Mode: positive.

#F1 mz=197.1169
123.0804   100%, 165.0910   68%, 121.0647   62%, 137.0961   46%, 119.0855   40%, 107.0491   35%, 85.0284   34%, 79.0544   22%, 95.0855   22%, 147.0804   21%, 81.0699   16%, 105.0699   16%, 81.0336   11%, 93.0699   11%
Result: The ion is C11H17O3+. It comes off at 3.0 min.
Annotated peaks: 165.0910 = C10H13O2+ (loss of CH4O) | 147.0804 = C10H11O+ (loss of CH6O2) | 137.0961 = C9H13O+ (loss of C2H4O2) | 123.0804 = C8H11O+ (loss of C3H6O2) | 121.0647 = C8H9O+ (loss of C3H8O2) | 119.0855 = C9H11+ (loss of C2H6O3) | 107.0491 = C7H7O+ (loss of C4H10O2) | 105.0699 = C8H9+ (loss of C3H8O3) | 95.0855 = C7H11+ | 93.0699 = C7H9+ | 85.0284 = C4H5O2+ | 81.0699 = C6H9+ | 81.0336 = C5H5O+ | 79.0544 = C6H7+

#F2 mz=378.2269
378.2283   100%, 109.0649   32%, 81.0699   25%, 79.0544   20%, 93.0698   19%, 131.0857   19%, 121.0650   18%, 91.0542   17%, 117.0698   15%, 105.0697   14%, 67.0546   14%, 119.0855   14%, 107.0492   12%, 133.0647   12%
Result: Ion formula probably C21H32NO5+. It comes off at 3.0 min.
Annotated peaks: 378.2283 = C21H32NO5+ (precursor) | 133.0647 = C9H9O+ | 131.0857 = C10H11+ | 121.0650 = C8H9O+ | 119.0855 = C9H11+ | 117.0698 = C9H9+ | 109.0649 = C7H9O+ | 107.0492 = C7H7O+ | 105.0697 = C8H9+ | 93.0698 = C7H9+ | 91.0542 = C7H7+ | 81.0699 = C6H9+ | 79.0544 = C6H7+ | 67.0546 = C5H7+

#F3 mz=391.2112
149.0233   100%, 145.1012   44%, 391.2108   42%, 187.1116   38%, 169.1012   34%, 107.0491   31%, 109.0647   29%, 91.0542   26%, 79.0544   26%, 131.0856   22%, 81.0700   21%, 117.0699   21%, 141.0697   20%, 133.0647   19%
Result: C22H31O6+; most likely C22H30O6 as [M+H]+. No structure assigned. It comes off at 3.0 min.
Annotated peaks: 391.2108 = C22H31O6+ (precursor) | 187.1116 = C13H15O+ | 169.1012 = C13H13+ | 149.0233 = C8H5O3+ | 145.1012 = C11H13+ | 141.0697 = C11H9+ | 133.0647 = C9H9O+ | 131.0856 = C10H11+ | 117.0699 = C9H9+ | 109.0647 = C7H9O+ | 107.0491 = C7H7O+ | 91.0542 = C7H7+ | 81.0700 = C6H9+ | 79.0544 = C6H7+

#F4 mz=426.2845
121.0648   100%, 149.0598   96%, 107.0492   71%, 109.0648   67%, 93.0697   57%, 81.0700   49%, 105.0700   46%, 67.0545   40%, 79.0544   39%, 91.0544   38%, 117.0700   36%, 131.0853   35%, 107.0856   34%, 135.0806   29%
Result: The ion is C23H40NO6+. It comes off at 3.1 min.
Annotated peaks: 149.0598 = C9H9O2+ | 135.0806 = C9H11O+ | 131.0853 = C10H11+ | 121.0648 = C8H9O+ | 117.0700 = C9H9+ | 109.0648 = C7H9O+ | 107.0856 = C8H11+ | 107.0492 = C7H7O+ | 105.0700 = C8H9+ | 93.0697 = C7H9+ | 91.0544 = C7H7+ | 81.0700 = C6H9+ | 79.0544 = C6H7+ | 67.0545 = C5H7+

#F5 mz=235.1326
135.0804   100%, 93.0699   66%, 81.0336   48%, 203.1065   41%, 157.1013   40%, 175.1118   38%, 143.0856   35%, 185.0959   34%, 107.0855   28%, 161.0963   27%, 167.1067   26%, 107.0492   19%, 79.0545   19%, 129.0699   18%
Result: The ion is C14H19O3+. It comes off at 3.1 min.
Annotated peaks: 203.1065 = C13H15O2+ (loss of CH4O) | 185.0959 = C13H13O+ (loss of CH6O2) | 175.1118 = C12H15O+ (loss of C2H4O2) | 167.1067 = C10H15O2+ (loss of C4H4O) | 161.0963 = C11H13O+ (loss of C3H6O2) | 157.1013 = C12H13+ (loss of C2H6O3) | 143.0856 = C11H11+ (loss of C3H8O3) | 135.0804 = C9H11O+ | 129.0699 = C10H9+ | 107.0855 = C8H11+ | 107.0492 = C7H7O+ | 93.0699 = C7H9+ | 81.0336 = C5H5O+ | 79.0545 = C6H7+

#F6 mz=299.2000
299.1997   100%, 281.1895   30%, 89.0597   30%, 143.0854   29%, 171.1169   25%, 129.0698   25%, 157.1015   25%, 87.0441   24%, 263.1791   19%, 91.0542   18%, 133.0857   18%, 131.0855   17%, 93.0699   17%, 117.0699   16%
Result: The ion is C20H27O2+. It comes off at 3.1 min.
Annotated peaks: 299.1997 = C20H27O2+ (precursor) | 281.1895 = C20H25O+ (loss of H2O) | 263.1791 = C20H23+ (loss of 2 H2O) | 171.1169 = C13H15+ | 157.1015 = C12H13+ | 143.0854 = C11H11+ | 131.0855 = C10H11+ | 129.0698 = C10H9+ | 117.0699 = C9H9+ | 93.0699 = C7H9+ | 91.0542 = C7H7+ | 87.0441 = C4H7O2+

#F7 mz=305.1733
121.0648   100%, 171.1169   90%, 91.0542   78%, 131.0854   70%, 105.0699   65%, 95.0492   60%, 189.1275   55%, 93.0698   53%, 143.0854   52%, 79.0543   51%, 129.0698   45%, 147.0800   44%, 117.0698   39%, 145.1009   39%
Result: The ion is C18H25O4+. It comes off at 3.2 min.
Annotated peaks: 189.1275 = C13H17O+ | 171.1169 = C13H15+ | 147.0800 = C10H11O+ | 145.1009 = C11H13+ | 143.0854 = C11H11+ | 131.0854 = C10H11+ | 129.0698 = C10H9+ | 121.0648 = C8H9O+ | 117.0698 = C9H9+ | 105.0699 = C8H9+ | 95.0492 = C6H7O+ | 93.0698 = C7H9+ | 91.0542 = C7H7+ | 79.0543 = C6H7+

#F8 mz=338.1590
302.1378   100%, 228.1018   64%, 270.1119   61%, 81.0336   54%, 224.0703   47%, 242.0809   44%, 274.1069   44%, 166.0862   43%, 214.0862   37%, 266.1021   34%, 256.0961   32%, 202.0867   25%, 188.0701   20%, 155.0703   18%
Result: C17H24NO6+; most likely C17H23NO6 as [M+H]+. No structure assigned. It comes off at 3.2 min.
Annotated peaks: 302.1378 = C17H20NO4+ (loss of 2 H2O) | 274.1069 = C15H16NO4+ (loss of C2H8O2) | 270.1119 = C16H16NO3+ (loss of CH8O3) | 266.1021 = C13H16NO5+ (loss of C4H8O) | 256.0961 = C15H14NO3+ (loss of C2H10O3) | 242.0809 = C14H12NO3+ (loss of C3H12O3) | 228.1018 = C14H14NO2+ | 224.0703 = C14H10NO2+ | 202.0867 = C12H12NO2+ | 188.0701 = C11H10NO2+ | 166.0862 = C9H12NO2+ | 155.0703 = C8H11O3+ | 81.0336 = C5H5O+

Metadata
Source given for the study: environmental samples
MS platform: Q Exactive
Preparation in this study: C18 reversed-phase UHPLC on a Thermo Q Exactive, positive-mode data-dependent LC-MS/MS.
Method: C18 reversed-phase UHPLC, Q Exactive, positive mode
Project: EMP 500 Metabolomics
MassIVE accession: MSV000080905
